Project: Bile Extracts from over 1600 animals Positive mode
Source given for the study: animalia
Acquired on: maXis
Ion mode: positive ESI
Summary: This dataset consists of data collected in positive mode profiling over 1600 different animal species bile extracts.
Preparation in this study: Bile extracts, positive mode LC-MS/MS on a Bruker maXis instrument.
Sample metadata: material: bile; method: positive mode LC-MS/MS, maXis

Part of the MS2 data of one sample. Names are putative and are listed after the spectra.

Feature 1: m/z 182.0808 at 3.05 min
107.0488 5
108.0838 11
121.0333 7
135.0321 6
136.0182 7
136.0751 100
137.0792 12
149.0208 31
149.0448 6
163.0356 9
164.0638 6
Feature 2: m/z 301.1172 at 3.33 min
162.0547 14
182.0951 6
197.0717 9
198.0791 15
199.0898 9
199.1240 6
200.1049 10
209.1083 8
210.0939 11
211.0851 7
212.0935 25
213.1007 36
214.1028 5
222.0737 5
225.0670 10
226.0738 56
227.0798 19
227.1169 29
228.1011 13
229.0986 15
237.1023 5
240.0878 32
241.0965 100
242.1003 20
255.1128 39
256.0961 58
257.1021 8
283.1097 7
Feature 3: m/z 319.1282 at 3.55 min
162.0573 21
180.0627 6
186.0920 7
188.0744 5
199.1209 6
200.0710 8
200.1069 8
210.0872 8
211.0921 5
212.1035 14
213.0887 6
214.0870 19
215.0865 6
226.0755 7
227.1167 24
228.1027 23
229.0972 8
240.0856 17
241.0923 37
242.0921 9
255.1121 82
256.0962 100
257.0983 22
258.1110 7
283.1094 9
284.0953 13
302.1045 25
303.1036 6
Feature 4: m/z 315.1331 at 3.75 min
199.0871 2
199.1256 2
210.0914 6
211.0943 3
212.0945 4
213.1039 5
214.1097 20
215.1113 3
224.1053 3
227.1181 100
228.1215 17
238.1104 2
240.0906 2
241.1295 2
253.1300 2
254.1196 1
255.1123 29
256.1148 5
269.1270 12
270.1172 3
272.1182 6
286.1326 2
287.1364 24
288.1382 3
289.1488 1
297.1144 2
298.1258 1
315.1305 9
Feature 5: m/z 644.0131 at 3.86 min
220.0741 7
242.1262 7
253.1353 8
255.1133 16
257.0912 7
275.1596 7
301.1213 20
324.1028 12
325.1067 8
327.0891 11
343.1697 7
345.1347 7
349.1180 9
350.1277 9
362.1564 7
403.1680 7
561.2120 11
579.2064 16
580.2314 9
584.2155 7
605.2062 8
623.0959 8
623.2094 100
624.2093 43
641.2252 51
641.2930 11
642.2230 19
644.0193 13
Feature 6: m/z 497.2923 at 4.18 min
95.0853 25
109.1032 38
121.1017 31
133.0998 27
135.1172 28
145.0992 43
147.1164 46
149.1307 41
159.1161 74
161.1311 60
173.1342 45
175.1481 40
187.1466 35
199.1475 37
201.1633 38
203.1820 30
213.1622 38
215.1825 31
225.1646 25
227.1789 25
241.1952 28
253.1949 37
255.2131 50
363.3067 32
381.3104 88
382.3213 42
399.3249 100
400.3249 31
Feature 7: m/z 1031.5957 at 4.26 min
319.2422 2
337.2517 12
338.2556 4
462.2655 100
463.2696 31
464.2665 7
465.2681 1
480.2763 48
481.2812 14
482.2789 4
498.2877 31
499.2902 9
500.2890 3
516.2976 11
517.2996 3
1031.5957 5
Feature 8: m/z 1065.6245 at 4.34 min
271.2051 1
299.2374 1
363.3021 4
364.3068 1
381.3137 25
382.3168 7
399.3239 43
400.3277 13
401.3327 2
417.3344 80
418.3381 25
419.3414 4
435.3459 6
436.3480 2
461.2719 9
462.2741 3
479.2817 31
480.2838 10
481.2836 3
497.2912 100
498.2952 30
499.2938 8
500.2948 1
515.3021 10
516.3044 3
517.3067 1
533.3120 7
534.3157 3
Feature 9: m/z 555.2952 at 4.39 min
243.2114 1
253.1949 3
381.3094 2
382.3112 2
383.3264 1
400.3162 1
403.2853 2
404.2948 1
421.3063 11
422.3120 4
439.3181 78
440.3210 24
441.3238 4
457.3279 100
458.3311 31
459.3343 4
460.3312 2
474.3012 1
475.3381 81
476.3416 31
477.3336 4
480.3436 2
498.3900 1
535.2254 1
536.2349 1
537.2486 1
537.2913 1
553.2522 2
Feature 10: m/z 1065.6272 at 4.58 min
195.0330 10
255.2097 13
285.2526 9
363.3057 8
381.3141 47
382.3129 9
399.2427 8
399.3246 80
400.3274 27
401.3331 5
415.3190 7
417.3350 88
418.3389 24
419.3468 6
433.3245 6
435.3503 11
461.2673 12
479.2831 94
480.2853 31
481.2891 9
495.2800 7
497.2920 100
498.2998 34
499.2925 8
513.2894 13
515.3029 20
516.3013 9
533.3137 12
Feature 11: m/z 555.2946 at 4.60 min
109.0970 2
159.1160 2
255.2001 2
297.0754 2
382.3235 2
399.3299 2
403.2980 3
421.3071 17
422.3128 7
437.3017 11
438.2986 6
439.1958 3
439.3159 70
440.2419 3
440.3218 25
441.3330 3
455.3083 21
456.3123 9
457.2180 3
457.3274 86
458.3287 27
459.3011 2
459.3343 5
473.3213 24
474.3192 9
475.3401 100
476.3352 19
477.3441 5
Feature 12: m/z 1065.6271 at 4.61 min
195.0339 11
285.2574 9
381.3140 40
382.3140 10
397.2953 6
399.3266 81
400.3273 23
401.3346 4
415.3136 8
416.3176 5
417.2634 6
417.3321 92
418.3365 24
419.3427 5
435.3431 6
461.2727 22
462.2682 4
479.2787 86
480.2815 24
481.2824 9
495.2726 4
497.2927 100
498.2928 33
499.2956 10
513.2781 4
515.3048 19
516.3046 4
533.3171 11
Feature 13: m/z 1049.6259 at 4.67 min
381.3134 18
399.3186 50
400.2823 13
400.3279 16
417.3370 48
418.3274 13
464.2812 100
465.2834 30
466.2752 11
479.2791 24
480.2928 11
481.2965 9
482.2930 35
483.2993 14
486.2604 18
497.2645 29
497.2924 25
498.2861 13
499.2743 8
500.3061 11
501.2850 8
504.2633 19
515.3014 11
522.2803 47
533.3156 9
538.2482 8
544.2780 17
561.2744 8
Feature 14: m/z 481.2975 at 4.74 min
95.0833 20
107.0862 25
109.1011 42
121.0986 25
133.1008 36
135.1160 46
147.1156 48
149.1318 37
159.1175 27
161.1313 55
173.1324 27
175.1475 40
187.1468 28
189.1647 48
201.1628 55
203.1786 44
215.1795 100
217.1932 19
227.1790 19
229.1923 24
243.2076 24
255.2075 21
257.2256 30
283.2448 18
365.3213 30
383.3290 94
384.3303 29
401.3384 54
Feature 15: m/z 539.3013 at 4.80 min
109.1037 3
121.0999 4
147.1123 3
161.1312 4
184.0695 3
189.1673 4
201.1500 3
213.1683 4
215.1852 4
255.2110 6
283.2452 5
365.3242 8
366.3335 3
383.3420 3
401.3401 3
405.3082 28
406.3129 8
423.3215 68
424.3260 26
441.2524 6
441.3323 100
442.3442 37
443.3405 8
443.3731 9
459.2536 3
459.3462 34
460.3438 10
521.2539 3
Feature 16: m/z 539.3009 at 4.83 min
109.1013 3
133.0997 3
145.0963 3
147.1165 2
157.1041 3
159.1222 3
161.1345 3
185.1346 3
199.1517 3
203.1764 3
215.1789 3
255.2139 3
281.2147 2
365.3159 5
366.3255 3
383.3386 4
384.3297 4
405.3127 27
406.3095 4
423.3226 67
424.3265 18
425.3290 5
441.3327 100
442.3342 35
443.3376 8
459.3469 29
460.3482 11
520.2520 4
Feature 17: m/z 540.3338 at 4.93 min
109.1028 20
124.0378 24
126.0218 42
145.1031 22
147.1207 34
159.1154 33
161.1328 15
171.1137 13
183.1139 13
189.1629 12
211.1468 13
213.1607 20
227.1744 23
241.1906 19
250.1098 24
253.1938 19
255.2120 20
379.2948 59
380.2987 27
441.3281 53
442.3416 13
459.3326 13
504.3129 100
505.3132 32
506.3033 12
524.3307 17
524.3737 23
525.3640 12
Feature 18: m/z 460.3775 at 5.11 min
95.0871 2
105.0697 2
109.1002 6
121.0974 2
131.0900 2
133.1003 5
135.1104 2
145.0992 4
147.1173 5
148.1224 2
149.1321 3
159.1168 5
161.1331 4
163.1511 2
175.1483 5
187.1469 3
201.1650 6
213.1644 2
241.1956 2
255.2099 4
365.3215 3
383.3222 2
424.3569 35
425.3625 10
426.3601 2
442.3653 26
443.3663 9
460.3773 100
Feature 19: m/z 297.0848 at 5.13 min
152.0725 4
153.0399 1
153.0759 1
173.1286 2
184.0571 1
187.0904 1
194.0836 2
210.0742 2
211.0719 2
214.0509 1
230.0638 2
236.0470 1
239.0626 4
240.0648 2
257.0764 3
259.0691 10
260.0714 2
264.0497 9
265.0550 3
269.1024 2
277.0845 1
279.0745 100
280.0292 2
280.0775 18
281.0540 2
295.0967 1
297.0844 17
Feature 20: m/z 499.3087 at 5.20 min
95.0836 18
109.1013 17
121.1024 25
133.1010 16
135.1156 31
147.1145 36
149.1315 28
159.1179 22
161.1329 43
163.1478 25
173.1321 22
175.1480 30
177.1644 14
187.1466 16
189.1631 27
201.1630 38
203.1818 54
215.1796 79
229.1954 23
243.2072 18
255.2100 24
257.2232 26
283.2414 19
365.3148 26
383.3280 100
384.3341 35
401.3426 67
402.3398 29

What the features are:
1 (182.0808): C9H12NO3+; most likely C9H11NO3 as [M+H]+. No structure assigned. (p = 0.96).
Peak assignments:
  m/z 136.0751 C8H10NO+ (loss of CH2O2)
  m/z 107.0488 C7H7O+ (loss of C2H5NO2)
Structure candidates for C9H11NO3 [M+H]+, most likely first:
  3-oxo-1,2,3a,4,7,7a-hexahydroisoindole-1-carboxylic acid, O=C1NC(C(=O)O)C2CC=CCC12, p=0.09
  3-Hydroxyphenylalanine, NC(Cc1cccc(O)c1)C(=O)O, p=0.06
  none of these, p=0.85
2 (301.1172): Composition C16H17N2O4+; not identified further. (p = 0.91).
Peak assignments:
  m/z 256.0961 C15H14NO3+ (loss of CH3NO)
  m/z 255.1128 C15H15N2O2+ (loss of CH2O2)
  m/z 241.0965 C14H13N2O2+ (loss of C2H4O2)
  m/z 237.1023 C15H13N2O+ (loss of CH2O2 + H2O)
  m/z 229.0986 C13H13N2O2+ (loss of C3H4O2)
  m/z 228.1011 C14H14NO2+ (loss of C2H3NO2)
  m/z 227.1169 C14H15N2O+ (loss of C2H2O3)
  m/z 225.0670 C13H9N2O2+ (loss of C3H8O2)
  m/z 213.1007 C13H13N2O+ (loss of C3H4O3)
  m/z 211.0851 C13H11N2O+ (loss of C3H6O3)
  m/z 209.1083 C14H13N2+ (loss of C2H4O4)
  m/z 199.1240 C13H15N2+
  m/z 197.0717 C12H9N2O+
  m/z 182.0951 C13H12N+
  m/z 162.0547 C9H8NO2+
3 (319.1282): C16H19N2O5+; most likely C16H18N2O5 as [M+H]+. No structure assigned. (p = 0.91).
Peak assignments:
  m/z 283.1094 C16H15N2O3+ (loss of 2 H2O)
  m/z 258.1110 C15H16NO3+ (loss of CH3NO2)
  m/z 256.0962 C15H14NO3+ (loss of CH5NO2)
  m/z 255.1121 C15H15N2O2+ (loss of CH2O2 + H2O)
  m/z 240.0856 C11H14NO5+ (loss of C5H5N)
  m/z 229.0972 C13H13N2O2+ (loss of C3H6O3)
  m/z 228.1027 C14H14NO2+ (loss of C2H5NO3)
  m/z 227.1167 C14H15N2O+ (loss of C2H4O4)
  m/z 214.0870 C13H12NO2+
  m/z 200.1069 C13H14NO+
  m/z 200.0710 C12H10NO2+
  m/z 186.0920 C12H12NO+
4 (315.1331): C17H19N2O4+; most likely C17H18N2O4 as [M+H]+. No structure assigned.
Peak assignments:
  m/z 315.1305 C17H19N2O4+ (precursor)
  m/z 287.1364 C16H19N2O3+ (loss of CO)
  m/z 269.1270 C16H17N2O2+ (loss of CH2O2)
  m/z 255.1123 C15H15N2O2+ (loss of C2H4O2)
  m/z 227.1181 C14H15N2O+ (loss of C3H4O3)
  m/z 210.0914 C14H12NO+
Structure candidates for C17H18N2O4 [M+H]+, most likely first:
  C=CC1=C(C)C(=O)NC1=Cc1[nH]c(C=O)c(CCC(=O)O)c1C, p=0.18
  C=CC1=C(C)C(=Cc2[nH]c(C=O)c(CCC(=O)O)c2C)NC1=O, p=0.09
  none of these, p=0.73
5 (644.0131): Not annotated.
6 (497.2923): 5b-Cyprinol sulfate, CC(CCCC(CO)COS(=O)(=O)O)C1CCC2C3C(O)CC4CC(O)CCC4(C)C3CC(O)C12C or a close isomer (C27H48O8S, [M+H-2H2O]+). Likely class: Steroids and steroid derivatives. (p = 0.93).
Peak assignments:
  m/z 399.3249 C27H43O2+ (loss of H2O4S)
  m/z 363.3067 C24H43S+
  m/z 255.2131 C16H31S+
  m/z 253.1949 C19H25+
  m/z 241.1952 C18H25+
  m/z 227.1789 C17H23+
  m/z 225.1646 C17H21+
  m/z 215.1825 C13H27S+
  m/z 213.1622 C16H21+
  m/z 203.1820 C12H27S+
  m/z 201.1633 C15H21+
  m/z 199.1475 C15H19+
  m/z 187.1466 C14H19+
  m/z 175.1481 C13H19+
  m/z 173.1342 C10H21S+
  m/z 161.1311 C12H17+
  m/z 159.1161 C12H15+
  m/z 147.1164 C11H15+
  m/z 135.1172 C10H15+
  m/z 133.0998 C10H13+
  m/z 121.1017 C9H13+
  m/z 95.0853 C7H11+
Structure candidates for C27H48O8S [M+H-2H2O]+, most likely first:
  CC(CCCC(C)(O)COS(=O)(=O)O)C1CCC2C3C(O)CC4CC(O)CCC4(C)C3CC(O)C12C, p=0.07
  5b-Cyprinol sulfate, CC(CCCC(CO)COS(=O)(=O)O)C1CCC2C3C(O)CC4CC(O)CCC4(C)C3CC(O)C12C, p=0.07
  none of these, p=0.86
7 (1031.5957): Composition C52H91N2O14S2+; not identified further. Likely class: Steroids and steroid derivatives.
8 (1065.6245): Composition C54H97O16S2+; not identified further. Likely class: Steroids and steroid derivatives. (p = 1.00).
Peak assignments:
  m/z 435.3459 C27H47O4+
  m/z 417.3344 C27H45O3+
  m/z 399.3239 C27H43O2+
  m/z 381.3137 C27H41O+
Structure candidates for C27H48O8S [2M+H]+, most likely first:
  5b-Cyprinol sulfate, CC(CCCC(CO)COS(=O)(=O)O)C1CCC2C3C(O)CC4CC(O)CCC4(C)C3CC(O)C12C, p=0.24
  CC(CCCC(CO)COS(=O)(=O)O)C1CCC2C3C(O)CC4CC(O)CCC4(C)C3C(O)CC12C, p=0.07
  CC(CCCC(C)(O)COS(=O)(=O)O)C1CCC2C3C(O)CC4CC(O)CCC4(C)C3CC(O)C12C, p=0.03
  none of these, p=0.66
9 (555.2952): Composition C27H48NaO8S+; not identified further. Likely class: Steroids and steroid derivatives.
Peak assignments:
  m/z 475.3381 C27H48NaO5+ (loss of SO3)
  m/z 457.3279 C27H46NaO4+ (loss of H2O4S)
  m/z 439.3181 C24H48NaO3S+
10 (1065.6272): Composition C54H97O16S2+; not identified further. Likely class: Steroids and steroid derivatives. (p = 1.00).
Peak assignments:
  m/z 461.2673 C30H37O4+
  m/z 435.3503 C24H51O4S+
  m/z 417.3350 C27H45O3+
  m/z 415.3190 C27H43O3+
  m/z 399.3246 C27H43O2+
  m/z 399.2427 C18H39O7S+
  m/z 381.3141 C27H41O+
  m/z 255.2097 C19H27+
  m/z 195.0330 C6H11O5S+
Structure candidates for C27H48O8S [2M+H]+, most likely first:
  5b-Cyprinol sulfate, CC(CCCC(CO)COS(=O)(=O)O)C1CCC2C3C(O)CC4CC(O)CCC4(C)C3CC(O)C12C, p=0.24
  CC(CCCC(CO)COS(=O)(=O)O)C1CCC2C3C(O)CC4CC(O)CCC4(C)C3C(O)CC12C, p=0.07
  CC(CCCC(C)(O)COS(=O)(=O)O)C1CCC2C3C(O)CC4CC(O)CCC4(C)C3CC(O)C12C, p=0.03
  none of these, p=0.66
11 (555.2946): C27H48NaO8S+; most likely C27H48O8S as [M+Na]+. No structure assigned. Likely class: Steroids and steroid derivatives.
Peak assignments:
  m/z 475.3401 C27H48NaO5+ (loss of SO3)
  m/z 473.3213 C27H46NaO5+ (loss of H2O3S)
  m/z 457.3274 C27H46NaO4+ (loss of H2O4S)
  m/z 437.3017 C24H46NaO3S+
  m/z 421.3071 C24H46NaO2S+
12 (1065.6271): Composition C54H97O16S2+; not identified further. Likely class: Steroids and steroid derivatives.
Peak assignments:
  m/z 435.3431 C27H47O4+
  m/z 381.3140 C27H41O+
  m/z 285.2574 C21H33+
Structure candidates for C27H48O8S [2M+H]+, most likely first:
  5b-Cyprinol sulfate, CC(CCCC(CO)COS(=O)(=O)O)C1CCC2C3C(O)CC4CC(O)CCC4(C)C3CC(O)C12C, p=0.24
  CC(CCCC(CO)COS(=O)(=O)O)C1CCC2C3C(O)CC4CC(O)CCC4(C)C3C(O)CC12C, p=0.07
  CC(CCCC(C)(O)COS(=O)(=O)O)C1CCC2C3C(O)CC4CC(O)CCC4(C)C3CC(O)C12C, p=0.03
  none of these, p=0.66
13 (1049.6259): Not annotated.
14 (481.2975): Best ion formula, uncertain: C27H45O5S+. Likely class: Steroids and steroid derivatives.
Peak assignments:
  m/z 401.3384 C27H45O2+ (loss of SO3)
  m/z 383.3290 C27H43O+ (loss of H2O4S)
  m/z 365.3213 C24H45S+
  m/z 283.2448 C18H35S+
  m/z 257.2256 C19H29+
  m/z 227.1790 C17H23+
  m/z 217.1932 C16H25+
  m/z 215.1795 C16H23+
  m/z 203.1786 C15H23+
  m/z 201.1628 C15H21+
  m/z 189.1647 C14H21+
  m/z 187.1468 C14H19+
  m/z 175.1475 C13H19+
  m/z 173.1324 C13H17+
  m/z 161.1313 C12H17+
  m/z 159.1175 C12H15+
  m/z 149.1318 C11H17+
  m/z 147.1156 C11H15+
  m/z 135.1160 C10H15+
  m/z 133.1008 C10H13+
  m/z 109.1011 C8H13+
  m/z 107.0862 C8H11+
15 (539.3013): C27H48NaO7S+; most likely C27H48O7S as [M+Na]+. No structure assigned. Likely class: Steroids and steroid derivatives.
Peak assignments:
  m/z 459.3462 C27H48NaO4+ (loss of SO3)
  m/z 441.3323 C27H46NaO3+ (loss of H2O4S)
  m/z 365.3242 C24H45S+
  m/z 283.2452 C18H35S+
  m/z 255.2110 C19H27+
Structure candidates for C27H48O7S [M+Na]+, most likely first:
  CC(C)C(CCC(C)C1CC(O)C2C3CC(O)C4CC(O)CCC4(C)C3CCC12C)OS(=O)(=O)O, p=0.07
  CC(C)C(CCC(C)C1CCC2C3C(O)CC4CC(O)CCC4(C)C3CC(O)C12C)OS(=O)(=O)O (in silico), p=0.03
  none of these, p=0.90
16 (539.3009): C27H48NaO7S+; most likely C27H48O7S as [M+Na]+. No structure assigned. Likely class: Steroids and steroid derivatives. (p = 0.94).
Peak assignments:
  m/z 459.3469 C27H48NaO4+ (loss of SO3)
  m/z 441.3327 C27H46NaO3+ (loss of H2O4S)
  m/z 423.3226 C24H48NaO2S+
  m/z 405.3127 C24H46NaOS+
Structure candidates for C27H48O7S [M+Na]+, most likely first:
  CC(C)C(CCC(C)C1CC(O)C2C3CC(O)C4CC(O)CCC4(C)C3CCC12C)OS(=O)(=O)O, p=0.07
  CC(C)C(CCC(C)C1CCC2C3C(O)CC4CC(O)CCC4(C)C3CC(O)C12C)OS(=O)(=O)O (in silico), p=0.03
  none of these, p=0.90
17 (540.3338): Composition C29H50NO6S+; not identified further. Likely class: Steroids and steroid derivatives.
Peak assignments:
  m/z 504.3129 C29H46NO4S+ (loss of 2 H2O)
  m/z 253.1938 C19H25+
  m/z 250.1098 C10H20NO4S+
  m/z 211.1468 C16H19+
  m/z 189.1629 C14H21+
  m/z 161.1328 C12H17+
  m/z 159.1154 C12H15+
  m/z 147.1207 C8H19S+
  m/z 145.1031 C8H17S+
  m/z 126.0218 C2H8NO3S+
Structure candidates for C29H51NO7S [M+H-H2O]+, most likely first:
  CC(CCCC(C)C1CCC2C3C(O)CC4CC(O)CCC4(C)C3CC(O)C12C)C(=O)NCCS(=O)(=O)O, p=0.26
  none of these, p=0.74
18 (460.3775): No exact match. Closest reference: Trihydroxycoprostane, CC(C)CCCC(C)C1CCC2C3C(O)CC4CC(O)CCC4(C)C3CC(O)C12C ([M+H-H2O]+ 403.3571), shifted by +57.0215 (+C2H3NO). Ion formula C29H50NO3+. The formula is firmer than the structure.
Peak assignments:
  m/z 460.3773 C29H50NO3+ (precursor)
  m/z 442.3653 C29H48NO2+ (loss of H2O)
  m/z 424.3569 C29H46NO+ (loss of 2 H2O)
  m/z 255.2099 C19H27+
  m/z 241.1956 C18H25+
  m/z 213.1644 C16H21+
  m/z 201.1650 C15H21+
  m/z 187.1469 C14H19+
  m/z 175.1483 C13H19+
  m/z 161.1331 C12H17+
  m/z 159.1168 C12H15+
  m/z 149.1321 C11H17+
  m/z 147.1173 C11H15+
  m/z 133.1003 C10H13+
  m/z 109.1002 C8H13+
  m/z 105.0697 C8H9+
19 (297.0848): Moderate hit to Flunixin, Cc1c(Nc2ncccc2C(=O)O)cccc1C(F)(F)F; C14H11F3N2O2 as [M+H]+. The formula is firmer than the structure. Class: Benzene and substituted derivatives.
Peak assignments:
  m/z 297.0844 C14H12F3N2O2+ (precursor)
  m/z 279.0745 C14H10F3N2O+ (loss of H2O)
  m/z 257.0764 C13H12F3O2+ (loss of CN2)
  m/z 239.0626 C11H9F2N2O2+ (loss of C3H3F)
  m/z 211.0719 C12H10F3+ (loss of C2H2N2O2)
20 (499.3087): Level 3: related to the [M+H-2H2O]+ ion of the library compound, CC(CCCC(C)(O)COS(=O)(=O)O)C1CCC2C3C(O)CC4CC(O)CCC4(C)C3CC(O)C12C, with +H2 (+2.0157 Da). Ion formula C27H47O6S+. Suggests two more hydrogens (a reduced form). The scaffold is a hypothesis.
Peak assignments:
  m/z 401.3426 C27H45O2+ (loss of H2O4S)
  m/z 283.2414 C21H31+
  m/z 255.2100 C19H27+
  m/z 229.1954 C17H25+
  m/z 215.1796 C16H23+
  m/z 203.1818 C12H27S+
  m/z 201.1630 C15H21+
  m/z 189.1631 C14H21+
  m/z 187.1466 C14H19+
  m/z 177.1644 C13H21+
  m/z 175.1480 C13H19+
  m/z 173.1321 C13H17+
  m/z 163.1478 C12H19+
  m/z 161.1329 C12H17+
  m/z 159.1179 C12H15+
  m/z 149.1315 C11H17+
  m/z 135.1156 C10H15+
  m/z 133.1010 C10H13+
  m/z 109.1013 C8H13+
